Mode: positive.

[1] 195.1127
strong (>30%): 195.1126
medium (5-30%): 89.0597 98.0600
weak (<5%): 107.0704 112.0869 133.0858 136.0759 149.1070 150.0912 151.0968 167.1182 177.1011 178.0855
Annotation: Best ion formula, uncertain: C10H15N2O2+. (p = 0.88). RT = 0.7 min.
Peak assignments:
- 98.0600 C5H8NO+ (C5H7NO lost)
- 136.0759 C8H10NO+ (C2H5NO lost)
- 149.1070 C9H13N2+ (CH2O2 lost)
- 150.0912 C9H12NO+ (CH3NO lost)
- 167.1182 C9H15N2O+ (CO lost)
- 178.0855 C10H12NO2+ (NH3 lost)
- 195.1126 precursor

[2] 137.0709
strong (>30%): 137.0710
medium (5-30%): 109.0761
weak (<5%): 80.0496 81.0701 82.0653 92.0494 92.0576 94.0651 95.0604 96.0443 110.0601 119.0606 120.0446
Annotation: The ion is C7H9N2O+. (p = 1.00). RT = 0.7 min.
Peak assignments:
- 80.0496 C5H6N+ (C2H3NO lost)
- 82.0653 C5H8N+ (C2HNO lost)
- 94.0651 C6H8N+ (HNCO lost)
- 95.0604 C5H7N2+ (C2H2O lost)
- 109.0761 C6H9N2+ (CO lost)
- 110.0601 C6H8NO+ (HCN lost)
- 137.0710 precursor

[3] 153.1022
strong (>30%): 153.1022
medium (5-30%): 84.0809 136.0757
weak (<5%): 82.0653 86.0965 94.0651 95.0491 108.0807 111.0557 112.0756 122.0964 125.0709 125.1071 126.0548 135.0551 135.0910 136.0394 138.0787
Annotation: Ion C8H13N2O+, likely [M+H]+ of C8H12N2O; structure open. (p = 0.87). RT = 0.7 min.
Peak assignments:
- 82.0653 C5H8N+ (C3H5NO lost)
- 84.0809 C5H10N+ (C3H3NO lost)
- 86.0965 C5H12N+ (C3HNO lost)
- 94.0651 C6H8N+ (C2H5NO lost)
- 95.0491 C6H7O+ (C2H6N2 lost)
- 108.0807 C7H10N+ (CH3NO lost)
- 111.0557 C5H7N2O+ (C3H6 lost)
- 112.0756 C6H10NO+ (C2H3N lost)
- 125.0709 C6H9N2O+ (C2H4 lost)
- 125.1071 C7H13N2+ (CO lost)
- 135.0910 C8H11N2+ (H2O lost)
- 136.0757 C8H10NO+ (NH3 lost)
- 153.1022 precursor

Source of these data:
Species: Homo sapiens
MS platform: Q Exactive
Extract: methanol-water (1:1)
Method: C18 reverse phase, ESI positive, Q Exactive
Clinical group: no disease reported
Material: tooth powder
Dataset: phase2 1000 teeth
